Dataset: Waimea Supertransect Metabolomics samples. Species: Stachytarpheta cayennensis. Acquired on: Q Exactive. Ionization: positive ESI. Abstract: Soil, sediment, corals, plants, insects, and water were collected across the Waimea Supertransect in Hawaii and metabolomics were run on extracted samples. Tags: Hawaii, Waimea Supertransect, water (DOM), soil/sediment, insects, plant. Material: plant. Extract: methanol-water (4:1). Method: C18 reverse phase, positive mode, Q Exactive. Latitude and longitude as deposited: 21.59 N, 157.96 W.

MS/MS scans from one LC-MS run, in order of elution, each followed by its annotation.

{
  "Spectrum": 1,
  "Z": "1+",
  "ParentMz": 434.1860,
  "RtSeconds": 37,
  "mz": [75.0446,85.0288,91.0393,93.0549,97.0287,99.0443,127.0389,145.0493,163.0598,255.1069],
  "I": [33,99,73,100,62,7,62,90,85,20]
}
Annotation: Ion C15H32NO13+, likely [M+NH4]+ of C15H28O13; structure open. Confidence 0.98.
Structure candidates for C15H28O13 [M+NH4]+, most likely first: OCC(O)COC1OC(COC2OC(CO)C(O)C(O)C2O)C(O)C(O)C1O: 9%; OCC1OC(OCC(O)COC2OC(CO)C(O)C(O)C2O)C(O)C(O)C1O: 5%; 2-(D-glucopyranosyloxy)-3-hydroxypropyl D-galactopyranoside, OCC(COC1OC(CO)C(O)C(O)C1O)OC1OC(CO)C(O)C(O)C1O: 4%; none of these: 82%
Peak formulas, by exact mass: m/z 255.1069 C9H19O8+ loss of C6H13NO5; m/z 163.0598 C6H11O5+; m/z 145.0493 C6H9O4+; m/z 127.0389 C6H7O3+; m/z 99.0443 C5H7O2+; m/z 97.0287 C5H5O2+; m/z 93.0549 C3H9O3+; m/z 91.0393 C3H7O3+; m/z 85.0288 C4H5O2+; m/z 75.0446 C3H7O2+

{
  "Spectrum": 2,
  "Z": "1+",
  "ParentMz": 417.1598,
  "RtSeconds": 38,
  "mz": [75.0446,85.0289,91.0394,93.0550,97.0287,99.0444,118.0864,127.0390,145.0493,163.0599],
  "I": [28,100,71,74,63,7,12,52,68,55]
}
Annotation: Ion C15H29O13+, likely [M+H]+ of C15H28O13; structure open. Likely class: Glycerolipids. Confidence 0.98.
Peak formulas, by exact mass: m/z 163.0599 C6H11O5+; m/z 145.0493 C6H9O4+; m/z 127.0390 C6H7O3+; m/z 99.0444 C5H7O2+; m/z 97.0287 C5H5O2+; m/z 93.0550 C3H9O3+; m/z 91.0394 C3H7O3+; m/z 85.0289 C4H5O2+; m/z 75.0446 C3H7O2+

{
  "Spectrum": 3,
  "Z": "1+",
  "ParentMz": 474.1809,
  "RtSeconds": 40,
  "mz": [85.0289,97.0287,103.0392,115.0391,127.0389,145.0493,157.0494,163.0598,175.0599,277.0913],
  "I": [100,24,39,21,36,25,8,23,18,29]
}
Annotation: Ion C17H32NO14+, likely [M+NH4]+ of C17H28O14; structure open. Confidence 0.99.
Peak formulas, by exact mass: m/z 277.0913 C11H17O8+ loss of C6H15NO6; m/z 175.0599 C7H11O5+; m/z 163.0598 C6H11O5+; m/z 157.0494 C7H9O4+; m/z 145.0493 C6H9O4+; m/z 127.0389 C6H7O3+; m/z 115.0391 C5H7O3+; m/z 103.0392 C4H7O3+; m/z 97.0287 C5H5O2+; m/z 85.0289 C4H5O2+

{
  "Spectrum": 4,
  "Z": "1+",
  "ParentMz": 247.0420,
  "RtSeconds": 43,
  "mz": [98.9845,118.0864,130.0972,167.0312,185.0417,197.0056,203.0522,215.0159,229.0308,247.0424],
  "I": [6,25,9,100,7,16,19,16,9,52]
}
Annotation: Ion C7H12NaO8+, likely [M+Na]+ of C7H12O8; structure open. Confidence 0.98.
Peak formulas, by exact mass: m/z 247.0424 C7H12NaO8+ precursor; m/z 215.0159 C6H8NaO7+ loss of CH4O; m/z 203.0522 C6H12NaO6+ loss of CO2; m/z 185.0417 C6H10NaO5+ loss of CH2O3; m/z 167.0312 C6H8NaO4+ loss of CH4O4

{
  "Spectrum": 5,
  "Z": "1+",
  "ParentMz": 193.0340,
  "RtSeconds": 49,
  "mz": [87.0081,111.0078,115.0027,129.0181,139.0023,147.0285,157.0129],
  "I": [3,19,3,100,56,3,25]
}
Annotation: [M+H]+ of Citric acid (C6H8O7); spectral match. O=C(O)CC(O)(CC(=O)O)C(=O)O.
Peak formulas, by exact mass: m/z 157.0129 C6H5O5+ loss of 2 H2O; m/z 147.0285 C5H7O5+ loss of CH2O2; m/z 129.0181 C5H5O4+ loss of CH2O2 + H2O; m/z 115.0027 C4H3O4+ loss of C2H6O3; m/z 111.0078 C5H3O3+ loss of CH6O4; m/z 87.0081 C3H3O3+ loss of C3H6O4

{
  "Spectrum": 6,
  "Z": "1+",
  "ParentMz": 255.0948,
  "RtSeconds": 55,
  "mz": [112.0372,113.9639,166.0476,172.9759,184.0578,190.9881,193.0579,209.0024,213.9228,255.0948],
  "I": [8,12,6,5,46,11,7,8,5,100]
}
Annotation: Not annotated.

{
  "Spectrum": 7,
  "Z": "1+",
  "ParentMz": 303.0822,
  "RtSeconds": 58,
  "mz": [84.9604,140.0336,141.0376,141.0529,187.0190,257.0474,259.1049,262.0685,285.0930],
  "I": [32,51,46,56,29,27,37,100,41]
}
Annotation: Not annotated.

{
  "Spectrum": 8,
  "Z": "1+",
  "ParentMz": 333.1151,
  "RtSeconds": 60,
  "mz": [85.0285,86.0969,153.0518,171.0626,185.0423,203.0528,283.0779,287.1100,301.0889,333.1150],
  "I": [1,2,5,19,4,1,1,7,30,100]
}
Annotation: Ion C12H22NaO9+, likely [M+Na]+ of C12H22O9; structure open. Confidence 0.97.
Peak formulas, by exact mass: m/z 333.1150 C12H22NaO9+ precursor; m/z 301.0889 C11H18NaO8+ loss of CH4O; m/z 287.1100 C11H20NaO7+ loss of CH2O2; m/z 185.0423 C6H10NaO5+ loss of C6H12O4; m/z 171.0626 C6H12NaO4+ loss of C6H10O5; m/z 153.0518 C6H10NaO3+ loss of C6H12O6

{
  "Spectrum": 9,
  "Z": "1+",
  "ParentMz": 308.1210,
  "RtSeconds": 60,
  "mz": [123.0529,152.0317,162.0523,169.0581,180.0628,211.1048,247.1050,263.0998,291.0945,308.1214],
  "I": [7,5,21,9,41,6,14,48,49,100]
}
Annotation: Ion C12H19N3NaO5+, likely [M+Na]+ of C12H19N3O5; structure open. Confidence 1.00.
Structure candidates for C12H19N3O5 [M+Na]+, most likely first: CC(=O)N1CCCC1C(=O)NC(CCC(N)=O)C(=O)O (in silico): 20%; none of these: 80%
Peak formulas, by exact mass: m/z 308.1214 C12H19N3NaO5+ precursor; m/z 291.0945 C12H16N2NaO5+ loss of NH3; m/z 263.0998 C11H16N2NaO4+ loss of CH3NO; m/z 247.1050 C11H16N2NaO3+ loss of CH3NO2; m/z 211.1048 C8H16N2NaO3+ loss of C4H3NO2; m/z 180.0628 C7H11NNaO3+ loss of C5H8N2O2; m/z 169.0581 C5H10N2NaO3+ loss of C7H9NO2; m/z 162.0523 C7H9NNaO2+ loss of C5H10N2O3; m/z 152.0317 C5H7NNaO3+ loss of C7H12N2O2; m/z 123.0529 C4H8N2NaO+ loss of C8H11NO4

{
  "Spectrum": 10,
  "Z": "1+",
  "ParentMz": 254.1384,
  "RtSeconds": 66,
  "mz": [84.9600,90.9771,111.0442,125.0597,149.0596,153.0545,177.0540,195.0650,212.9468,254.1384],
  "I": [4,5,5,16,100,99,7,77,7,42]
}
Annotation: Composition C13H20NO4+; not identified further. Confidence 0.99.
Peak formulas, by exact mass: m/z 254.1384 C13H20NO4+ precursor; m/z 195.0650 C10H11O4+ loss of C3H9N; m/z 177.0540 C10H9O3+ loss of C3H11NO; m/z 153.0545 C8H9O3+ loss of C5H11NO; m/z 149.0596 C9H9O2+ loss of C4H11NO2; m/z 125.0597 C7H9O2+ loss of C6H11NO2; m/z 111.0442 C6H7O2+ loss of C7H13NO2

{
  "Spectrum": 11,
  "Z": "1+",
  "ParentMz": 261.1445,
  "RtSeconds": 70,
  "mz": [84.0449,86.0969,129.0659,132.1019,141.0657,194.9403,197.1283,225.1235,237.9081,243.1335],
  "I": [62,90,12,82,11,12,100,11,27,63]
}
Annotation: Ion C11H21N2O5+, likely [M+H]+ of C11H20N2O5; structure open. Confidence 0.96.
Structure candidates for C11H20N2O5 [M+H]+, most likely first: Glu-Leu, CC(C)CC(NC(=O)C(N)CCC(=O)O)C(=O)O: 50%; glutamylisoleucine, CCC(C)C(NC(=O)C(N)CCC(=O)O)C(=O)O: 4%; none of these: 46%
Peak formulas, by exact mass: m/z 243.1335 C11H19N2O4+ loss of H2O; m/z 225.1235 C11H17N2O3+ loss of 2 H2O; m/z 197.1283 C10H17N2O2+ loss of CH2O2 + H2O; m/z 141.0657 C6H9N2O2+ loss of C5H12O3; m/z 132.1019 C6H14NO2+ loss of C5H7NO3; m/z 129.0659 C5H9N2O2+ loss of C6H12O3; m/z 86.0969 C5H12N+ loss of C6H9NO5; m/z 84.0449 C4H6NO+ loss of C7H15NO4

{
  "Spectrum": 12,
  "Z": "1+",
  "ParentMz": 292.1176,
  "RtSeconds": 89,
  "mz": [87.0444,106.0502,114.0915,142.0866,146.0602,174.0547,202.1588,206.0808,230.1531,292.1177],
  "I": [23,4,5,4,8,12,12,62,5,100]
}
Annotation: Ion formula probably C15H18NO5+. Confidence 0.50.
Peak formulas, by exact mass: m/z 292.1177 C15H18NO5+ precursor; m/z 206.0808 C11H12NO3+ loss of C4H6O2; m/z 174.0547 C10H8NO2+ loss of C5H10O3; m/z 146.0602 C9H8NO+ loss of C6H10O4; m/z 142.0866 C7H12NO2+ loss of C8H6O3; m/z 114.0915 C6H12NO+ loss of C9H6O4; m/z 106.0502 C3H8NO3+ loss of C12H10O2; m/z 87.0444 C4H7O2+

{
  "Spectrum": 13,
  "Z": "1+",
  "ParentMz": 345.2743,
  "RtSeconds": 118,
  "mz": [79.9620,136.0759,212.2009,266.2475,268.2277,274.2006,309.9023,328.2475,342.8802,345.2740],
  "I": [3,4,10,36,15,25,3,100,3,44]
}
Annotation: Composition C18H37N2O4+; not identified further. Confidence 0.99.
Peak formulas, by exact mass: m/z 345.2740 C18H37N2O4+ precursor; m/z 328.2475 C18H34NO4+ loss of NH3; m/z 274.2006 C14H28NO4+ loss of C4H9N; m/z 268.2277 C16H30NO2+ loss of C2H7NO2; m/z 266.2475 C17H32NO+ loss of CH5NO3; m/z 212.2009 C13H26NO+ loss of C5H11NO3

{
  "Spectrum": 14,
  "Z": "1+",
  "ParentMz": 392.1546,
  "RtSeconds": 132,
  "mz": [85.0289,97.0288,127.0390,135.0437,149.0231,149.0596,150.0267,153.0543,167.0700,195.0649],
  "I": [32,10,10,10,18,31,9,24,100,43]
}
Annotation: Ion C16H26NO10+, likely [M+NH4]+ of C16H22O10; structure open. Confidence 1.00.
Peak formulas, by exact mass: m/z 195.0649 C10H11O4+ loss of C6H15NO6; m/z 167.0700 C9H11O3+; m/z 153.0543 C8H9O3+; m/z 149.0596 C9H9O2+; m/z 149.0231 C8H5O3+; m/z 135.0437 C8H7O2+; m/z 127.0390 C6H7O3+; m/z 97.0288 C5H5O2+; m/z 85.0289 C4H5O2+

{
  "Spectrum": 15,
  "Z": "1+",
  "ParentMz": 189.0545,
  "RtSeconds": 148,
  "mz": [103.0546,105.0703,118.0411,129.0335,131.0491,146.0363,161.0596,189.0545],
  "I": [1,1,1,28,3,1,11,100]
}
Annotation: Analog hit: Sinapyl alcohol | COc1cc(C=CCO)cc(OC)c1O | [M+H-H2O]+ | delta -4.0313 | -H4. That gives C11H9O3+. The link is tentative.
Peak formulas, by exact mass: m/z 189.0545 C11H9O3+ precursor; m/z 161.0596 C10H9O2+ loss of CO; m/z 131.0491 C9H7O+ loss of C2H2O2; m/z 129.0335 C9H5O+ loss of C2H4O2; m/z 105.0703 C8H9+ loss of C3O3; m/z 103.0546 C8H7+ loss of C3H2O3

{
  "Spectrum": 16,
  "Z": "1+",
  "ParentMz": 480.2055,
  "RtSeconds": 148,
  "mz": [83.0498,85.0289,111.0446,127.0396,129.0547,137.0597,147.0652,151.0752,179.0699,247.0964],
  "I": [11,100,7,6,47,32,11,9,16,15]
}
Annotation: Level 3: C20H30O12 | [M+NH4]+ | Verbasoside or isomer | CC1OC(OC2C(O)C(CO)OC(OCCc3ccc(O)c(O)c3)C2O)C(O)C(O)C1O.
Peak formulas, by exact mass: m/z 247.0964 C14H15O4+; m/z 179.0699 C10H11O3+; m/z 147.0652 C6H11O4+; m/z 137.0597 C8H9O2+; m/z 129.0547 C6H9O3+; m/z 127.0396 C6H7O3+; m/z 111.0446 C6H7O2+; m/z 85.0289 C4H5O2+; m/z 83.0498 C5H7O+

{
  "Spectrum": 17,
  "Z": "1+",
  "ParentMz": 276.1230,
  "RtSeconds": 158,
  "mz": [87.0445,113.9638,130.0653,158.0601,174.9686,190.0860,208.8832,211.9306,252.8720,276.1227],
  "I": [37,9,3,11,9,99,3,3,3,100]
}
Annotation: Composition C15H18NO4+; not identified further. Confidence 0.98.
Peak formulas, by exact mass: m/z 276.1227 C15H18NO4+ precursor; m/z 190.0860 C11H12NO2+ loss of C4H6O2; m/z 158.0601 C10H8NO+ loss of C5H10O3; m/z 87.0445 C4H7O2+ loss of C11H11NO2

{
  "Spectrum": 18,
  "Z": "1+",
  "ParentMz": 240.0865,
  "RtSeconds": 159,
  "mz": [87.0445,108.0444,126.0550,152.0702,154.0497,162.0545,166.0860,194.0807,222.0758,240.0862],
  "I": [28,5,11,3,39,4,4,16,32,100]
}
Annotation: Ion C11H14NO5+, likely [M+H]+ of C11H13NO5; structure open. Confidence 0.86.
Peak formulas, by exact mass: m/z 240.0862 C11H14NO5+ precursor; m/z 222.0758 C11H12NO4+ loss of H2O; m/z 194.0807 C10H12NO3+ loss of CH2O2; m/z 166.0860 C9H12NO2+ loss of C2H2O3; m/z 162.0545 C9H8NO2+ loss of C2H6O3; m/z 154.0497 C7H8NO3+ loss of C4H6O2; m/z 152.0702 C8H10NO2+ loss of C3H4O3; m/z 126.0550 C6H8NO2+ loss of C5H6O3; m/z 108.0444 C6H6NO+ loss of C5H8O4; m/z 87.0445 C4H7O2+ loss of C7H7NO3

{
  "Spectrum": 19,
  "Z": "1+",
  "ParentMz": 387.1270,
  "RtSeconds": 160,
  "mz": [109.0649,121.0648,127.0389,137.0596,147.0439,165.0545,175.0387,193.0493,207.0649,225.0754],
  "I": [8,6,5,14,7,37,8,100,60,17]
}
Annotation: Ion formula probably C17H23O10+. Confidence 0.79.
Peak formulas, by exact mass: m/z 225.0754 C11H13O5+ loss of C6H10O5; m/z 207.0649 C11H11O4+ loss of C6H12O6; m/z 193.0493 C10H9O4+ loss of C7H14O6; m/z 175.0387 C10H7O3+; m/z 165.0545 C9H9O3+; m/z 147.0439 C9H7O2+; m/z 137.0596 C8H9O2+; m/z 127.0389 C6H7O3+; m/z 121.0648 C8H9O+; m/z 109.0649 C7H9O+

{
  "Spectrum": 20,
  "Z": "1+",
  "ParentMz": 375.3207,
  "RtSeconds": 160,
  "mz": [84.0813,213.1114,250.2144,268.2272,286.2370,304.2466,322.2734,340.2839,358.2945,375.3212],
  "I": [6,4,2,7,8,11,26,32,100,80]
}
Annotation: Composition C20H43N2O4+; not identified further. Confidence 0.98.
Peak formulas, by exact mass: m/z 375.3212 C20H43N2O4+ precursor; m/z 358.2945 C20H40NO4+ loss of NH3; m/z 340.2839 C20H38NO3+ loss of H2O + NH3; m/z 322.2734 C20H36NO2+ loss of 2 H2O + NH3; m/z 286.2370 C16H32NO3+ loss of C4H11NO; m/z 84.0813 C5H10N+

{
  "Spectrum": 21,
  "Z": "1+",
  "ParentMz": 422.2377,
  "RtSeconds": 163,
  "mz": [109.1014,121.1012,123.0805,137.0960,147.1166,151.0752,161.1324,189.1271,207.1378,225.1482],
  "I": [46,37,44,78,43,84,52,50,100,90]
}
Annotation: Ion C19H36NO9+, likely [M+NH4]+ of C19H32O9; structure open. Confidence 0.97.
Peak formulas, by exact mass: m/z 225.1482 C13H21O3+ loss of C6H15NO6; m/z 207.1378 C13H19O2+; m/z 189.1271 C13H17O+; m/z 161.1324 C12H17+; m/z 151.0752 C9H11O2+; m/z 147.1166 C11H15+; m/z 137.0960 C9H13O+; m/z 123.0805 C8H11O+; m/z 121.1012 C9H13+; m/z 109.1014 C8H13+

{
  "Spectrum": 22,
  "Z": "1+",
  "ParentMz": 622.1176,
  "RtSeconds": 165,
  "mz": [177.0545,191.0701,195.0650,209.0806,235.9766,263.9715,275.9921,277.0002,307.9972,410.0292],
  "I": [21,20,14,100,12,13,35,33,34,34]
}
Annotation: No confident match or formula.

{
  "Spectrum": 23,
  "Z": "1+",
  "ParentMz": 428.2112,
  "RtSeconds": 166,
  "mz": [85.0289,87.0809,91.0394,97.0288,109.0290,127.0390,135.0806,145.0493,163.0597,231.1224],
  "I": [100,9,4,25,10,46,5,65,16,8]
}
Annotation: Ion C17H34NO11+, likely [M+NH4]+ of C17H30O11; structure open. Likely class: Fatty Acyls. Confidence 0.98.
Structure candidates for C17H30O11 [M+NH4]+, most likely first: CC(C)=CCOC1OC(COC2OC(CO)C(O)C(O)C2O)C(O)C(O)C1O: 35%; Lentztrehalose B, CC(C)=CCOC1C(CO)OC(OC2OC(CO)C(O)C(O)C2O)C(O)C1O: 3%; none of these: 62%
Peak formulas, by exact mass: m/z 231.1224 C11H19O5+ loss of C6H15NO6; m/z 163.0597 C6H11O5+; m/z 145.0493 C6H9O4+; m/z 135.0806 C9H11O+; m/z 127.0390 C6H7O3+; m/z 109.0290 C6H5O2+; m/z 97.0288 C5H5O2+; m/z 91.0394 C3H7O3+; m/z 87.0809 C5H11O+; m/z 85.0289 C4H5O2+

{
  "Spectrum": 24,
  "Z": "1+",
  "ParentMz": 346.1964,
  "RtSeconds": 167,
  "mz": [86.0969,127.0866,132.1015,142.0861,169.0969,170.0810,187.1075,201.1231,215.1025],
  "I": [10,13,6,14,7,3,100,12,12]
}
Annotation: Ion C15H28N3O6+, likely [M+H]+ of C15H27N3O6; structure open. Confidence 0.98.
Structure candidates for C15H27N3O6 [M+H]+, most likely first: Asp-Val-Ile, CCC(C)C(NC(=O)C(NC(=O)C(N)CC(=O)O)C(C)C)C(=O)O: 4%; Asp-Val-Leu, CC(C)CC(NC(=O)C(NC(=O)C(N)CC(=O)O)C(C)C)C(=O)O: 4%; Val-Asp-Ile, CCC(C)C(NC(=O)C(CC(=O)O)NC(=O)C(N)C(C)C)C(=O)O: 4%; none of these: 88%
Peak formulas, by exact mass: m/z 215.1025 C9H15N2O4+ loss of C6H13NO2; m/z 201.1231 C9H17N2O3+ loss of C6H11NO3; m/z 187.1075 C8H15N2O3+ loss of C7H13NO3; m/z 169.0969 C8H13N2O2+ loss of C7H15NO4; m/z 142.0861 C7H12NO2+; m/z 132.1015 C6H14NO2+; m/z 127.0866 C6H11N2O+; m/z 86.0969 C5H12N+

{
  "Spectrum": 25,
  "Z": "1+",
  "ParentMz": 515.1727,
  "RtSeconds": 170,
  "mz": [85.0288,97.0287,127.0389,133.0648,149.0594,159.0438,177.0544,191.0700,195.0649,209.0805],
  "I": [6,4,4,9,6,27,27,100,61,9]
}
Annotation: Composition C23H31O13+; not identified further. Confidence 0.98.
Peak formulas, by exact mass: m/z 209.0805 C11H13O4+; m/z 195.0649 C10H11O4+; m/z 191.0700 C11H11O3+; m/z 177.0544 C10H9O3+; m/z 159.0438 C10H7O2+; m/z 149.0594 C9H9O2+; m/z 133.0648 C9H9O+; m/z 127.0389 C6H7O3+; m/z 97.0287 C5H5O2+; m/z 85.0288 C4H5O2+

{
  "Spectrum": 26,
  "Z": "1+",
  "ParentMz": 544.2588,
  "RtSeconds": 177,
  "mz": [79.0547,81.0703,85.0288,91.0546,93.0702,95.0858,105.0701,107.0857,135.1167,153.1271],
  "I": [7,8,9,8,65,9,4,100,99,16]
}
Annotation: Composition C22H42NO14+; not identified further. This ion alone may not settle the call. Confidence 0.94.
Peak formulas, by exact mass: m/z 153.1271 C10H17O+; m/z 135.1167 C10H15+; m/z 107.0857 C8H11+; m/z 105.0701 C8H9+; m/z 95.0858 C7H11+; m/z 93.0702 C7H9+; m/z 91.0546 C7H7+; m/z 85.0288 C4H5O2+; m/z 81.0703 C6H9+; m/z 79.0547 C6H7+

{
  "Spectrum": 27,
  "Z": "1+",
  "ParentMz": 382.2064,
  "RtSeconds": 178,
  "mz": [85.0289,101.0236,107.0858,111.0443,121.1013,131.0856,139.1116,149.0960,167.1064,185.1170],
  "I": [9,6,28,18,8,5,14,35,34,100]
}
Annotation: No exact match. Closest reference: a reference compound, CC1=C(COC2OC(CO)C(O)C(O)C2O)C(C(CO)C(=O)O)CC1 ([M+NH4]+ 380.1915), shifted by +2.0157 (+H2). That gives C16H28O9 ([M+NH4]+). The scaffold is a hypothesis.
Peak formulas, by exact mass: m/z 185.1170 C10H17O3+ loss of C6H15NO6; m/z 167.1064 C10H15O2+; m/z 149.0960 C10H13O+; m/z 139.1116 C9H15O+; m/z 121.1013 C9H13+; m/z 107.0858 C8H11+

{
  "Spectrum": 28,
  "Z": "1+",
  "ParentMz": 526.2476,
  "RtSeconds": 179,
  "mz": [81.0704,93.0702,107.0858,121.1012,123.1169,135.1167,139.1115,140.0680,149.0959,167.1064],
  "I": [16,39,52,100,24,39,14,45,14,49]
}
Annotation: Ion C22H40NO13+, likely [M+NH4]+ of C22H36O13; structure open. Confidence 1.00.
Peak formulas, by exact mass: m/z 167.1064 C10H15O2+; m/z 149.0959 C10H13O+; m/z 139.1115 C9H15O+; m/z 135.1167 C10H15+; m/z 123.1169 C9H15+; m/z 121.1012 C9H13+; m/z 107.0858 C8H11+; m/z 93.0702 C7H9+; m/z 81.0704 C6H9+

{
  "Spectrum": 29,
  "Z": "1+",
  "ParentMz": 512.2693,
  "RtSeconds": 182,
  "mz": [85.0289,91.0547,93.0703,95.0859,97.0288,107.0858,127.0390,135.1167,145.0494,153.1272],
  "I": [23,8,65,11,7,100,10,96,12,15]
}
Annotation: Ion C22H42NO12+, likely [M+NH4]+ of C22H38O12; structure open. Confidence 0.99.
Peak formulas, by exact mass: m/z 153.1272 C10H17O+; m/z 145.0494 C6H9O4+; m/z 135.1167 C10H15+; m/z 127.0390 C6H7O3+; m/z 107.0858 C8H11+; m/z 97.0288 C5H5O2+; m/z 95.0859 C7H11+; m/z 93.0703 C7H9+; m/z 91.0547 C7H7+; m/z 85.0289 C4H5O2+

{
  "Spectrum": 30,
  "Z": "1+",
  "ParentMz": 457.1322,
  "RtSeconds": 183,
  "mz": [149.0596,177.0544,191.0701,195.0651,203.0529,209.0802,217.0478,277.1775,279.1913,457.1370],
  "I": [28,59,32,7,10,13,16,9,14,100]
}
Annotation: Ion C18H26NaO12+, likely [M+Na]+ of C18H26O12; structure open. Confidence 0.97.
Peak formulas, by exact mass: m/z 457.1370 C18H26NaO12+ precursor; m/z 217.0478 C10H10NaO4+; m/z 209.0802 C11H13O4+; m/z 203.0529 C6H12NaO6+; m/z 195.0651 C10H11O4+; m/z 191.0701 C11H11O3+; m/z 177.0544 C10H9O3+; m/z 149.0596 C9H9O2+

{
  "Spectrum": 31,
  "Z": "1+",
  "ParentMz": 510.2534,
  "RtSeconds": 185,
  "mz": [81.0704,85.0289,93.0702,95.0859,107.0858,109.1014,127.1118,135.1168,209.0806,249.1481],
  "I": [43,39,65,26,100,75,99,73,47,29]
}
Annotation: Ion C22H40NO12+, likely [M+NH4]+ of C22H36O12; structure open. Confidence 0.94.
Peak formulas, by exact mass: m/z 249.1481 C15H21O3+; m/z 209.0806 C11H13O4+; m/z 135.1168 C10H15+; m/z 127.1118 C8H15O+; m/z 109.1014 C8H13+; m/z 107.0858 C8H11+; m/z 95.0859 C7H11+; m/z 93.0702 C7H9+; m/z 85.0289 C4H5O2+; m/z 81.0704 C6H9+

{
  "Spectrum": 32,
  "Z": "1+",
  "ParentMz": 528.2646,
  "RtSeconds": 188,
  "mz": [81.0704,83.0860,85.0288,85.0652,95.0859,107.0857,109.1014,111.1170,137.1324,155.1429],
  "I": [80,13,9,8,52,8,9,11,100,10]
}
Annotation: Ion C22H42NO13+, likely [M+NH4]+ of C22H38O13; structure open. Confidence 0.99.
Peak formulas, by exact mass: m/z 155.1429 C10H19O+; m/z 137.1324 C10H17+; m/z 111.1170 C8H15+; m/z 109.1014 C8H13+; m/z 107.0857 C8H11+; m/z 95.0859 C7H11+; m/z 85.0652 C5H9O+; m/z 85.0288 C4H5O2+; m/z 83.0860 C6H11+; m/z 81.0704 C6H9+

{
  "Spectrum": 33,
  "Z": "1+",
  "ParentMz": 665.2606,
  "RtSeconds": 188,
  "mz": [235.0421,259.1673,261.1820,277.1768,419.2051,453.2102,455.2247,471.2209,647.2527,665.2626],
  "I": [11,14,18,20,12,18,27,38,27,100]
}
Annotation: Formula C32H39F3N4O6S ([M+H]+), rings plus double bonds: 14. No structure assigned.
Peak formulas, by exact mass: m/z 665.2626 C32H40F3N4O6S+ precursor; m/z 647.2527 C32H38F3N4O5S+ loss of H2O; m/z 259.1673 C15H22F3+

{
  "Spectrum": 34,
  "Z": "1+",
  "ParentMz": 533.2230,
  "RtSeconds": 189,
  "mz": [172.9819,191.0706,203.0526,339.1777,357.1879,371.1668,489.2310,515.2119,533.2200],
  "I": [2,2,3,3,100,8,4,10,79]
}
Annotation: Not annotated.

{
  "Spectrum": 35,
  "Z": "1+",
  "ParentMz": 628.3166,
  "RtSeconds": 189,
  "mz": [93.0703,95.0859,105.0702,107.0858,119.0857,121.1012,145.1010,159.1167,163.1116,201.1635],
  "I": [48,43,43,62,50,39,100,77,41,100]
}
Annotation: Ion C27H50NO15+, likely [M+NH4]+ of C27H46O15; structure open. Confidence 0.98.
Peak formulas, by exact mass: m/z 201.1635 C15H21+; m/z 163.1116 C11H15O+; m/z 159.1167 C12H15+; m/z 145.1010 C11H13+; m/z 121.1012 C9H13+; m/z 119.0857 C9H11+; m/z 107.0858 C8H11+; m/z 105.0702 C8H9+; m/z 95.0859 C7H11+; m/z 93.0703 C7H9+

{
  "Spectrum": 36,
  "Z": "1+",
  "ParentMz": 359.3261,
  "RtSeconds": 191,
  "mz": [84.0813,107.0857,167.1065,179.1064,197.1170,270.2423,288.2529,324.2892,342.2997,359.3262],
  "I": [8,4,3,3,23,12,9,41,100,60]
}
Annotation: Ion C20H43N2O3+, likely [M+H]+ of C20H42N2O3; structure open. Confidence 0.95.
Peak formulas, by exact mass: m/z 359.3262 C20H43N2O3+ precursor; m/z 342.2997 C20H40NO3+ loss of NH3; m/z 324.2892 C20H38NO2+ loss of H2O + NH3; m/z 288.2529 C16H34NO3+ loss of C4H9N; m/z 270.2423 C16H32NO2+ loss of C4H11NO; m/z 197.1170 C11H17O3+ loss of C9H26N2; m/z 107.0857 C8H11+; m/z 84.0813 C5H10N+

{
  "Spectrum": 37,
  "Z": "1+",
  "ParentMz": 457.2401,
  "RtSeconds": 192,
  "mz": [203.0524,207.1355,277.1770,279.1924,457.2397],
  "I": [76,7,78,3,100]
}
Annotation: Ion C21H38NaO9+, likely [M+Na]+ of C21H38O9; structure open. Confidence 0.99.
Peak formulas, by exact mass: m/z 457.2397 C21H38NaO9+ precursor; m/z 277.1770 C15H26NaO3+ loss of C6H12O6; m/z 207.1355 C11H20NaO2+; m/z 203.0524 C6H12NaO6+

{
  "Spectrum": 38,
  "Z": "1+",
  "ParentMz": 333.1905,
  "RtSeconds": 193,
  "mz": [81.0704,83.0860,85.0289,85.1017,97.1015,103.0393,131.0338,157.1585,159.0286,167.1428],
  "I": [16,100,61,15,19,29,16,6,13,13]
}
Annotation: Ion C16H29O7+, likely [M+H]+ of C16H28O7; structure open. Confidence 0.77.
Peak formulas, by exact mass: m/z 167.1428 C11H19O+ loss of C5H10O6; m/z 159.0286 C6H7O5+ loss of C10H22O2; m/z 157.1585 C10H21O+ loss of C6H8O6; m/z 131.0338 C5H7O4+; m/z 103.0393 C4H7O3+; m/z 97.1015 C7H13+; m/z 85.1017 C6H13+; m/z 85.0289 C4H5O2+; m/z 83.0860 C6H11+; m/z 81.0704 C6H9+
